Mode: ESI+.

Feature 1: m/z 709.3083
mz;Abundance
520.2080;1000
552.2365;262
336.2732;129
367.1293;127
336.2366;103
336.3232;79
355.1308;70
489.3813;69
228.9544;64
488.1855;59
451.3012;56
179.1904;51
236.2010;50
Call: Unassigned. RT 305 s.

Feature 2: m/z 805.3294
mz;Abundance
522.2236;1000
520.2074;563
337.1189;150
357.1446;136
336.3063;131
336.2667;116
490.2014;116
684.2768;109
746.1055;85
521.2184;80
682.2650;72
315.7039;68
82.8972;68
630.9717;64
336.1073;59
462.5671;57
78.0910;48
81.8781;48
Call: C41H49N4O13+; most likely C41H48N4O13 as [M+H]+. No structure assigned. (p = 0.92). RT 314 s.
Fragment ions: 684.2768 C34H42N3O12+ (loss of C7H7NO); 682.2650 C39H40NO10+ (loss of C2H9N3O3); 522.2236 C28H32N3O7+; 520.2074 C28H30N3O7+; 490.2014 C32H28NO4+; 357.1446 C19H21N2O5+; 337.1189 C19H17N2O4+; 336.2667 C21H36O3+•; 336.1073 C16H18NO7+

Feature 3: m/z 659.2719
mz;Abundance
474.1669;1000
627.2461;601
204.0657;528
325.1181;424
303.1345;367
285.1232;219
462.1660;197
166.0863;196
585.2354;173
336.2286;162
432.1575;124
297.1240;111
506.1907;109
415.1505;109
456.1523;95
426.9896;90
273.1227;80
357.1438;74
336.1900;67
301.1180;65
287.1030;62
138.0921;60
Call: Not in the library, but it fragments like Ep-PxB-6 (C=CC1=C(C)C(=Cc2[nH]c(C3c4[nH]c(Cc5[nH]c(C=O)c(C)c5CCO)c(C)c4C(=O)C3C(=O)OC)c(CCC(=O)O)c2C)NC1=O) offset by +15.9949 = +O. So [M+H]+ of C35H38N4O9. The link is tentative. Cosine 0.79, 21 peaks. RT 314 s.
Fragment ions: 627.2461 C34H35N4O8+ (loss of CH4O); 585.2354 C32H33N4O7+ (loss of C3H6O2); 474.1669 C26H24N3O6+ (loss of C9H15NO3); 462.1660 C25H24N3O6+ (loss of C10H15NO3); 415.1505 C21H23N2O7+; 357.1438 C19H21N2O5+; 325.1181 C18H17N2O4+; 303.1345 C16H19N2O4+; 301.1180 C16H17N2O4+; 297.1240 C17H17N2O3+; 287.1030 C15H15N2O4+; 285.1232 C16H17N2O3+; 273.1227 C15H17N2O3+; 204.0657 C11H10NO3+; 166.0863 C9H12NO2+; 138.0921 C8H12NO+

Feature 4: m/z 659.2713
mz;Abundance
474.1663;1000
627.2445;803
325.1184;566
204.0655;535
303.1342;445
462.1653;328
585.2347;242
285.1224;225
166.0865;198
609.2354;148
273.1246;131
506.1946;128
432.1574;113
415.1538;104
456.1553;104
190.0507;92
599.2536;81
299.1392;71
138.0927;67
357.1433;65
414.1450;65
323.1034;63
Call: Level 3: related to the [M+H]+ ion of Ep-PxB-6, C=CC1=C(C)C(=Cc2[nH]c(C3c4[nH]c(Cc5[nH]c(C=O)c(C)c5CCO)c(C)c4C(=O)C3C(=O)OC)c(CCC(=O)O)c2C)NC1=O, with +O (+15.9949 Da). Ion C35H39N4O9+, neutral C35H38N4O9. Suggests an extra oxygen (hydroxylated or oxidized form). The scaffold is a hypothesis. RT 315 s.
Fragment ions: 627.2445 C34H35N4O8+ (loss of CH4O); 609.2354 C34H33N4O7+ (loss of CH6O2); 585.2347 C32H33N4O7+ (loss of C3H6O2); 474.1663 C26H24N3O6+ (loss of C9H15NO3); 462.1653 C25H24N3O6+ (loss of C10H15NO3); 456.1553 C26H22N3O5+; 415.1538 C26H23O5+; 414.1450 C24H20N3O4+; 325.1184 C18H17N2O4+; 323.1034 C18H15N2O4+; 303.1342 C16H19N2O4+; 299.1392 C17H19N2O3+; 285.1224 C13H19NO6+•; 273.1246 C15H17N2O3+; 204.0655 C11H10NO3+; 190.0507 C10H8NO3+; 166.0865 C9H12NO2+

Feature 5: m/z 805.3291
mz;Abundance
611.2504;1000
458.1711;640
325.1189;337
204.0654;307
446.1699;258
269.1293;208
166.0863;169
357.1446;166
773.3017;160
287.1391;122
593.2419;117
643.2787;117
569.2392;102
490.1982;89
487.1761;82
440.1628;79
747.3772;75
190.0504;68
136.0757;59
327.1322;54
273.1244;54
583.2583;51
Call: Tentative: Ep-PxB-5 (C41H48N4O13, [M+H]+), C=CC1=C(C)C(=Cc2[nH]c(C3c4[nH]c(Cc5[nH]c(C=O)c(C)c5CCOC5OC(CO)C(O)C(O)C5O)c(C)c4C(=O)C3C(=O)OC)c(CCC(=O)O)c2C)NC1=O, or a close isomer. RT 320 s.
Fragment ions: 773.3017 C40H45N4O12+ (loss of CH4O); 643.2787 C35H39N4O8+ (loss of C6H10O5); 490.1982 C27H28N3O6+; 458.1711 C26H24N3O5+; 357.1446 C19H21N2O5+; 325.1189 C18H17N2O4+; 287.1391 C16H19N2O3+; 273.1244 C15H17N2O3+; 269.1293 C16H17N2O2+; 204.0654 C11H10NO3+; 190.0504 C10H8NO3+; 166.0863 C9H12NO2+; 136.0757 C8H10NO+

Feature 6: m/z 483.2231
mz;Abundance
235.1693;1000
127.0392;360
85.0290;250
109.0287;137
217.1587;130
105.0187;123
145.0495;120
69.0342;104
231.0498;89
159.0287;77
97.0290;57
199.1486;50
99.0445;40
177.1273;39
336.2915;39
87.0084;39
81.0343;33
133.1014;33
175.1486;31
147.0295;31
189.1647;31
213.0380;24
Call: C24H35O10+; most likely C24H34O10 as [M+H]+. No structure assigned. Likely class: Prenol lipids. (p = 0.98). RT 322 s.
Fragment ions: 235.1693 C15H23O2+; 231.0498 C9H11O7+; 217.1587 C15H21O+; 199.1486 C15H19+; 159.0287 C6H7O5+; 145.0495 C6H9O4+; 127.0392 C6H7O3+; 109.0287 C6H5O2+; 105.0187 C3H5O4+; 99.0445 C5H7O2+; 97.0290 C5H5O2+; 85.0290 C4H5O2+; 69.0342 C4H5O+

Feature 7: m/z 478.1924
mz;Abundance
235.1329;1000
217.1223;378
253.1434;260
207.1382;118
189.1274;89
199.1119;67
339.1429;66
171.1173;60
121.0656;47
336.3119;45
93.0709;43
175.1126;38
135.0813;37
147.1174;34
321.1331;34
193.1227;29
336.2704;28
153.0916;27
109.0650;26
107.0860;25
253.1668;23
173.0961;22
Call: Tentative composition C20H32NO12+. (p = 0.68). RT 324 s.
Fragment ions: 339.1429 C17H23O7+ (loss of C3H9NO5); 253.1434 C14H21O4+; 235.1329 C14H19O3+; 217.1223 C14H17O2+; 207.1382 C13H19O2+; 199.1119 C14H15O+; 189.1274 C13H17O+; 171.1173 C13H15+; 121.0656 C8H9O+; 93.0709 C7H9+

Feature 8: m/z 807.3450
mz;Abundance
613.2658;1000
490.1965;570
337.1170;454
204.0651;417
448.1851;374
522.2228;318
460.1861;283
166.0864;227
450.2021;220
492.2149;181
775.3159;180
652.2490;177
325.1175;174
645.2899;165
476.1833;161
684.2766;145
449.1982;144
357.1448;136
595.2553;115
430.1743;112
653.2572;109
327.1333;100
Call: C41H51N4O13+; most likely C41H50N4O13 as [M+H]+. No structure assigned. (p = 0.98). RT 330 s.
Fragment ions: 684.2766 C34H42N3O12+ (loss of C7H9NO); 653.2572 C33H39N3O11+•; 652.2490 C33H38N3O11+ (loss of C8H13NO2); 645.2899 C34H45O12+ (loss of C7H6N4O); 522.2228 C28H32N3O7+; 490.1965 C27H28N3O6+; 476.1833 C26H26N3O6+; 460.1861 C26H26N3O5+; 450.2021 C25H28N3O5+; 448.1851 C22H28N2O8+•; 430.1743 C22H26N2O7+•; 357.1448 C19H21N2O5+; 337.1170 C16H19NO7+•; 327.1333 C18H19N2O4+; 325.1175 C18H17N2O4+; 204.0651 C11H10NO3+; 166.0864 C9H12NO2+
Chance of each structure for C41H50N4O13 [M+H]+: C=CC1=C(C)C(Cc2[nH]c(C3c4[nH]c(Cc5[nH]c(C=O)c(C)c5CCOC5OC(CO)C(O)C(O)C5O)c(C)c4C(=O)C3C(=O)OC)c(CCC(=O)O)c2C)NC1=O 48%; something else 52%

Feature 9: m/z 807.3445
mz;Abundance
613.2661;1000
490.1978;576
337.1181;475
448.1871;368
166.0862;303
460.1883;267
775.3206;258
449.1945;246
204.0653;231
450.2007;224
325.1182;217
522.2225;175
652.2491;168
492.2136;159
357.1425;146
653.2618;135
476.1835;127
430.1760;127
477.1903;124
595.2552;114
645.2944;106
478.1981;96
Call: C41H51N4O13+; most likely C41H50N4O13 as [M+H]+. No structure assigned. Likely class: Tetrapyrroles and derivatives. (p = 0.99). RT 332 s.
Fragment ions: 775.3206 C40H47N4O12+ (loss of CH4O); 653.2618 C35H41O12+ (loss of C6H10N4O); 652.2491 C33H38N3O11+ (loss of C8H13NO2); 645.2944 C35H41N4O8+ (loss of C6H10O5); 522.2225 C28H32N3O7+; 492.2136 C27H30N3O6+; 490.1978 C27H28N3O6+; 478.1981 C26H28N3O6+; 476.1835 C26H26N3O6+; 460.1883 C26H26N3O5+; 450.2007 C22H30N2O8+•; 448.1871 C25H26N3O5+; 430.1760 C25H24N3O4+; 337.1181 C19H17N2O4+; 325.1182 C18H17N2O4+; 204.0653 C11H10NO3+; 166.0862 C9H12NO2+
Chance of each structure for C41H50N4O13 [M+H]+: C=CC1=C(C)C(Cc2[nH]c(C3c4[nH]c(Cc5[nH]c(C=O)c(C)c5CCOC5OC(CO)C(O)C(O)C5O)c(C)c4C(=O)C3C(=O)OC)c(CCC(=O)O)c2C)NC1=O 48%; something else 52%

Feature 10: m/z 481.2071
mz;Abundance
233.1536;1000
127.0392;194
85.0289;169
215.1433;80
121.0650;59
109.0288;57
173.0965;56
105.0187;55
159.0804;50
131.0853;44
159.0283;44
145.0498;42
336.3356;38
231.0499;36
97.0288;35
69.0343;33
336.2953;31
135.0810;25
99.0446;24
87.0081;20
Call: C24H33O10+; most likely C24H32O10 as [M+H]+. No structure assigned. (p = 0.94). RT 332 s.
Fragment ions: 233.1536 C15H21O2+; 215.1433 C15H19O+; 173.0965 C12H13O+; 159.0804 C11H11O+; 159.0283 C6H7O5+; 145.0498 C6H9O4+; 131.0853 C10H11+; 127.0392 C6H7O3+; 121.0650 C8H9O+; 109.0288 C6H5O2+; 105.0187 C3H5O4+; 85.0289 C4H5O2+

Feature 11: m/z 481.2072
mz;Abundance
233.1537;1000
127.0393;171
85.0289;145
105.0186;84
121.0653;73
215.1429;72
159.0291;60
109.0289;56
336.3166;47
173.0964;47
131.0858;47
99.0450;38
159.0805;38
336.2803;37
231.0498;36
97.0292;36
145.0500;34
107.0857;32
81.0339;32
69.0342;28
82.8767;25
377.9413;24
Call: C24H33O10+; most likely C24H32O10 as [M+H]+. No structure assigned. (p = 0.94). RT 333 s.
Fragment ions: 233.1537 C15H21O2+; 215.1429 C15H19O+; 173.0964 C12H13O+; 159.0291 C6H7O5+; 131.0858 C10H11+; 127.0393 C6H7O3+; 121.0653 C8H9O+; 109.0289 C6H5O2+; 105.0186 C3H5O4+; 85.0289 C4H5O2+

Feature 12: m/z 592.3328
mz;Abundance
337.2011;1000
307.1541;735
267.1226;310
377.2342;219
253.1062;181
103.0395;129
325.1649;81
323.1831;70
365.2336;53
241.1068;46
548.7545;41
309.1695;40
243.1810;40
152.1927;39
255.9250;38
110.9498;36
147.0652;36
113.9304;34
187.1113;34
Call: C28H50NO12+; most likely C28H46O12 as [M+NH4]+. No structure assigned. (p = 0.93). RT 342 s.
Fragment ions: 365.2336 C21H33O5+; 337.2011 C19H29O5+; 325.1649 C17H25O6+; 307.1541 C17H23O5+; 267.1226 C14H19O5+; 241.1068 C12H17O5+; 103.0395 C4H7O3+

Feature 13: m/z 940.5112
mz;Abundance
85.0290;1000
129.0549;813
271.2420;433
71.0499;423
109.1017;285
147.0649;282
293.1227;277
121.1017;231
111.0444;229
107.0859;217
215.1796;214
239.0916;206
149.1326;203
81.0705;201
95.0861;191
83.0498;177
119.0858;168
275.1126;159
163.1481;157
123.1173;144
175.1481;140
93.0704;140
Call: [M+NH4]+ of C44H74O20: Hexsose-deoxyHexose + Hexsose-deoxyHexose + C20H32, C=CC(C)(CCC=C(C)CCC=C(C)CCC=C(C)COC1OC(COC2OC(C)C(O)C(O)C2O)C(O)C(O)C1O)OC1OC(CO)C(OC2OC(C)C(O)C(O)C2O)C(O)C1O, or an isomer much like it. Likely class: Prenol lipids. (p = 0.96). RT 345 s.
Fragment ions: 293.1227 C12H21O8+; 275.1126 C12H19O7+; 271.2420 C20H31+; 239.0916 C12H15O5+; 215.1796 C16H23+; 175.1481 C13H19+; 163.1481 C12H19+; 149.1326 C11H17+; 147.0649 C6H11O4+; 129.0549 C6H9O3+; 123.1173 C9H15+; 121.1017 C9H13+; 119.0858 C9H11+; 111.0444 C6H7O2+; 109.1017 C8H13+; 107.0859 C8H11+; 95.0861 C7H11+; 93.0704 C7H9+; 85.0290 C4H5O2+; 83.0498 C5H7O+; 81.0705 C6H9+; 71.0499 C4H7O+

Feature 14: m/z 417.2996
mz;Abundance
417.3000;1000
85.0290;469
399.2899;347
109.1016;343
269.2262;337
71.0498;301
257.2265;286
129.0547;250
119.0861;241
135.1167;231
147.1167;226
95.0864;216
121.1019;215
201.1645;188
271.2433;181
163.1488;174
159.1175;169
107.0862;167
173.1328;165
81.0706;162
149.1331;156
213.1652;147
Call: Ion formula C26H41O4+; adduct and structure open. (p = 0.99). RT 345 s.
Fragment ions: 417.3000 precursor; 399.2899 C26H39O3+ (loss of H2O); 271.2433 C20H31+ (loss of C6H10O4); 269.2262 C20H29+ (loss of C6H12O4); 257.2265 C19H29+ (loss of C7H12O4); 201.1645 C15H21+; 173.1328 C13H17+; 163.1488 C12H19+; 159.1175 C12H15+; 149.1331 C11H17+; 147.1167 C11H15+; 135.1167 C10H15+; 129.0547 C6H9O3+; 121.1019 C9H13+; 119.0861 C9H11+; 109.1016 C8H13+; 107.0862 C8H11+; 95.0864 C7H11+; 85.0290 C4H5O2+; 81.0706 C6H9+; 71.0498 C4H7O+

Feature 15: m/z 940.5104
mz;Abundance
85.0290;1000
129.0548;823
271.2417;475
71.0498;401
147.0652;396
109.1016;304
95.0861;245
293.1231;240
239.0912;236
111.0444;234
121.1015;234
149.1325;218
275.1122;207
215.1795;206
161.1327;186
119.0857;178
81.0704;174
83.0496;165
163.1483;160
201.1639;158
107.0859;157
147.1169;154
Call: [M+NH4]+ of C44H74O20: Hexsose-deoxyHexose + Hexsose-deoxyHexose + C20H32, C=CC(C)(CCC=C(C)CCC=C(C)CCC=C(C)COC1OC(COC2OC(C)C(O)C(O)C2O)C(O)C(O)C1O)OC1OC(CO)C(OC2OC(C)C(O)C(O)C2O)C(O)C1O, or an isomer much like it. (p = 0.96). RT 346 s.
Fragment ions: 293.1231 C12H21O8+; 275.1122 C12H19O7+; 271.2417 C20H31+; 239.0912 C12H15O5+; 215.1795 C16H23+; 201.1639 C15H21+; 163.1483 C12H19+; 161.1327 C12H17+; 149.1325 C11H17+; 147.1169 C11H15+; 147.0652 C6H11O4+; 129.0548 C6H9O3+; 121.1015 C9H13+; 119.0857 C9H11+; 111.0444 C6H7O2+; 109.1016 C8H13+; 107.0859 C8H11+; 95.0861 C7H11+; 85.0290 C4H5O2+; 83.0496 C5H7O+; 81.0704 C6H9+; 71.0498 C4H7O+

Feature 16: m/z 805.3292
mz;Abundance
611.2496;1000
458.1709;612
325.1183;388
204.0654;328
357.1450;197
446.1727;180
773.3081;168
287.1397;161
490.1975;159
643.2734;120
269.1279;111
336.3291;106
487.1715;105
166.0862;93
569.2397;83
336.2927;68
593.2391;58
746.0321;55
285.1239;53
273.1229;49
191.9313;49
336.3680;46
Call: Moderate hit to Ep-PxB-5, C=CC1=C(C)C(=Cc2[nH]c(C3c4[nH]c(Cc5[nH]c(C=O)c(C)c5CCOC5OC(CO)C(O)C(O)C5O)c(C)c4C(=O)C3C(=O)OC)c(CCC(=O)O)c2C)NC1=O; C41H48N4O13 as [M+H]+. The formula is firmer than the structure. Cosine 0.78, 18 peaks. RT 351 s.
Fragment ions: 643.2734 C34H43O12+ (loss of C7H6N4O); 490.1975 C27H28N3O6+; 487.1715 C24H27N2O9+; 458.1709 C26H24N3O5+; 446.1727 C25H24N3O5+; 357.1450 C19H21N2O5+; 325.1183 C18H17N2O4+; 287.1397 C16H19N2O3+; 273.1229 C15H17N2O3+; 269.1279 C16H17N2O2+; 204.0654 C11H10NO3+; 166.0862 C9H12NO2+

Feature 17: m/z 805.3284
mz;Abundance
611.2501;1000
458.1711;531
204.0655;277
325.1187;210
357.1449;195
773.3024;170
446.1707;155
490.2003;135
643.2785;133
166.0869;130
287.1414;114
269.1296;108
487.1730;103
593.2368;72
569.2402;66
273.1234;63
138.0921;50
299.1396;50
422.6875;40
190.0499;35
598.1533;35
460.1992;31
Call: Formula C41H48N4O13, ion [M+H]+. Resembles Ep-PxB-5 (C=CC1=C(C)C(=Cc2[nH]c(C3c4[nH]c(Cc5[nH]c(C=O)c(C)c5CCOC5OC(CO)C(O)C(O)C5O)c(C)c4C(=O)C3C(=O)OC)c(CCC(=O)O)c2C)NC1=O) but not peak for peak; possibly an isomer. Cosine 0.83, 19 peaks. RT 352 s.
Fragment ions: 773.3024 C40H45N4O12+ (loss of CH4O); 643.2785 C35H39N4O8+ (loss of C6H10O5); 487.1730 C24H27N2O9+; 458.1711 C26H24N3O5+; 446.1707 C25H24N3O5+; 357.1449 C19H21N2O5+; 325.1187 C18H17N2O4+; 299.1396 C17H19N2O3+; 287.1414 C19H17N3+•; 273.1234 C15H17N2O3+; 269.1296 C16H17N2O2+; 204.0655 C11H10NO3+; 190.0499 C10H8NO3+; 166.0869 C9H12NO2+; 138.0921 C8H12NO+

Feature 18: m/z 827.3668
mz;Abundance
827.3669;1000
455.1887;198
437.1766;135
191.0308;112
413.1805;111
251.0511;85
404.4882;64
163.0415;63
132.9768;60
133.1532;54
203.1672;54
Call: Ion formula C38H60NaO18+; adduct and structure open. (p = 0.91). RT 353 s.
Fragment ions: 827.3669 precursor; 455.1887 C20H32NaO10+; 437.1766 C29H25O4+; 132.9768 C3HO6+

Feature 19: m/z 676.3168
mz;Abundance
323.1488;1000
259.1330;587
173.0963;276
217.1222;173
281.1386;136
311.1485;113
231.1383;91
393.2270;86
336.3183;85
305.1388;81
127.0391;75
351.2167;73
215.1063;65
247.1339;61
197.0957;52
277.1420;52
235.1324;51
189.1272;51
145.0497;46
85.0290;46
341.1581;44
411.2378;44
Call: Unassigned. RT 361 s.

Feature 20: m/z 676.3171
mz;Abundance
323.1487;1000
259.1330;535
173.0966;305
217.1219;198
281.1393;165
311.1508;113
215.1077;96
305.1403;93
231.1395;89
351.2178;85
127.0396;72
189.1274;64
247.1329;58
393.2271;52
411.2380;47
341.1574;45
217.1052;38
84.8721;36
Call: Unknown. RT 362 s.

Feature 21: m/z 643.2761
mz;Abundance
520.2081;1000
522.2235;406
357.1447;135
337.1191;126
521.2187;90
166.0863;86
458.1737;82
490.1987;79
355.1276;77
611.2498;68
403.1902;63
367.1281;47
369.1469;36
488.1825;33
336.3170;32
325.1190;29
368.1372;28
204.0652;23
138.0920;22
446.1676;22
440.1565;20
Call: C35H39N4O8+; most likely C35H38N4O8 as [M+H]+. No structure assigned. (p = 0.98). RT 362 s.
Fragment ions: 611.2498 C34H35N4O7+ (loss of CH4O); 522.2235 C28H32N3O7+ (loss of C7H7NO); 520.2081 C28H30N3O7+ (loss of C7H9NO); 490.1987 C27H28N3O6+ (loss of C8H11NO2); 403.1902 C26H27O4+; 367.1281 C20H19N2O5+; 357.1447 C19H21N2O5+; 337.1191 C19H17N2O4+; 166.0863 C9H12NO2+
Chance of each structure for C35H38N4O8 [M+H]+: Ep-PxB-6, C=CC1=C(C)C(=Cc2[nH]c(C3c4[nH]c(Cc5[nH]c(C=O)c(C)c5CCO)c(C)c4C(=O)C3C(=O)OC)c(CCC(=O)O)c2C)NC1=O 20%; something else 80%

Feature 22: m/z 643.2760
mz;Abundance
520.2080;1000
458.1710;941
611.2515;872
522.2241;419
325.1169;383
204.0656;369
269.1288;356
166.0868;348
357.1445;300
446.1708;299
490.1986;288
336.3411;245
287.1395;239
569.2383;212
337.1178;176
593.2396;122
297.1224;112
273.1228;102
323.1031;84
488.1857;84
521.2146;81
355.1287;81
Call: C35H39N4O8+; most likely C35H38N4O8 as [M+H]+. No structure assigned. Likely class: Tetrapyrroles and derivatives. (p = 0.95). RT 364 s.
Fragment ions: 611.2515 C34H35N4O7+ (loss of CH4O); 593.2396 C34H33N4O6+ (loss of CH6O2); 569.2383 C32H33N4O6+ (loss of C3H6O2); 522.2241 C28H32N3O7+ (loss of C7H7NO); 520.2080 C28H30N3O7+ (loss of C7H9NO); 490.1986 C27H28N3O6+ (loss of C8H11NO2); 488.1857 C32H26NO4+ (loss of C3H13N3O4); 458.1710 C26H24N3O5+ (loss of C9H15NO3); 446.1708 C25H24N3O5+ (loss of C10H15NO3); 357.1445 C19H21N2O5+; 355.1287 C19H19N2O5+; 337.1178 C19H17N2O4+; 325.1169 C15H19NO7+•; 323.1031 C18H15N2O4+; 297.1224 C14H19NO6+•; 287.1395 C16H19N2O3+; 273.1228 C15H17N2O3+; 269.1288 C16H17N2O2+; 204.0656 C11H10NO3+; 166.0868 C9H12NO2+
Chance of each structure for C35H38N4O8 [M+H]+: Ep-PxB-6, C=CC1=C(C)C(=Cc2[nH]c(C3c4[nH]c(Cc5[nH]c(C=O)c(C)c5CCO)c(C)c4C(=O)C3C(=O)OC)c(CCC(=O)O)c2C)NC1=O 20%; something else 80%

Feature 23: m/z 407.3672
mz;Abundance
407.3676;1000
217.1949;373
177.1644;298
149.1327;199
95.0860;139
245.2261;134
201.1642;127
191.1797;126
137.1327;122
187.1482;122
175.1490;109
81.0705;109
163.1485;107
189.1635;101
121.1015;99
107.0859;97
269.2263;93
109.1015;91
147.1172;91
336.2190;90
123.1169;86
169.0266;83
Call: Ion formula C30H47+; adduct and structure open. (p = 0.96). RT 365 s.
Fragment ions: 407.3676 precursor; 269.2263 C20H29+ (loss of C10H18); 245.2261 C18H29+ (loss of C12H18); 217.1949 C16H25+ (loss of C14H22); 201.1642 C15H21+; 191.1797 C14H23+; 189.1635 C14H21+; 187.1482 C14H19+; 177.1644 C13H21+; 175.1490 C13H19+; 163.1485 C12H19+; 149.1327 C11H17+; 147.1172 C11H15+; 137.1327 C10H17+; 123.1169 C9H15+; 121.1015 C9H13+; 109.1015 C8H13+; 107.0859 C8H11+; 95.0860 C7H11+; 81.0705 C6H9+
Chance of each structure for C30H50O2 [M+H-2H2O]+: Betulin, C=C(C)C1CCC2(CO)CCC3(C)C(CCC4C5(C)CCC(O)C(C)(C)C5CCC43C)C12 13%; something else 87%

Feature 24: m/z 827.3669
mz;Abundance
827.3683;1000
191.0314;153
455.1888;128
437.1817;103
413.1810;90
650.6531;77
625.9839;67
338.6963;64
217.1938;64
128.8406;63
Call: Ion formula C38H60NaO18+; adduct and structure open. (p = 0.94). RT 365 s.
Fragment ions: 827.3683 precursor; 455.1888 C20H32NaO10+; 437.1817 C22H29O9+; 413.1810 C20H29O9+; 191.0314 C8H8NaO4+

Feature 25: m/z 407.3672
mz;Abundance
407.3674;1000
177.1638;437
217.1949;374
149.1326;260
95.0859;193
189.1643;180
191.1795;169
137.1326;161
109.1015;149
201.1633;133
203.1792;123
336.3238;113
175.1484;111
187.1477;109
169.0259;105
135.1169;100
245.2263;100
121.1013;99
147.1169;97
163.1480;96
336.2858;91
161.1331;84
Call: Ion formula C30H47+; adduct and structure open. (p = 0.96). RT 365 s.
Fragment ions: 407.3674 precursor; 245.2263 C18H29+ (loss of C12H18); 217.1949 C16H25+ (loss of C14H22); 203.1792 C15H23+; 201.1633 C15H21+; 191.1795 C14H23+; 189.1643 C14H21+; 187.1477 C14H19+; 177.1638 C13H21+; 175.1484 C13H19+; 163.1480 C12H19+; 161.1331 C12H17+; 149.1326 C11H17+; 147.1169 C11H15+; 137.1326 C10H17+; 135.1169 C10H15+; 121.1013 C9H13+; 109.1015 C8H13+; 95.0859 C7H11+
Chance of each structure for C30H50O2 [M+H-2H2O]+: Betulin, C=C(C)C1CCC2(CO)CCC3(C)C(CCC4C5(C)CCC(O)C(C)(C)C5CCC43C)C12 13%; something else 87%

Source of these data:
Species named by the depositors: Viridiplantae
Acquired on: Orbitrap Fusion
Study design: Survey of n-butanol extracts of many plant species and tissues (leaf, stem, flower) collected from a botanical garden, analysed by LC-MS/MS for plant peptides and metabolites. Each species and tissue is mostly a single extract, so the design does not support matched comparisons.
Setting: botanical garden, adult live plants
Title: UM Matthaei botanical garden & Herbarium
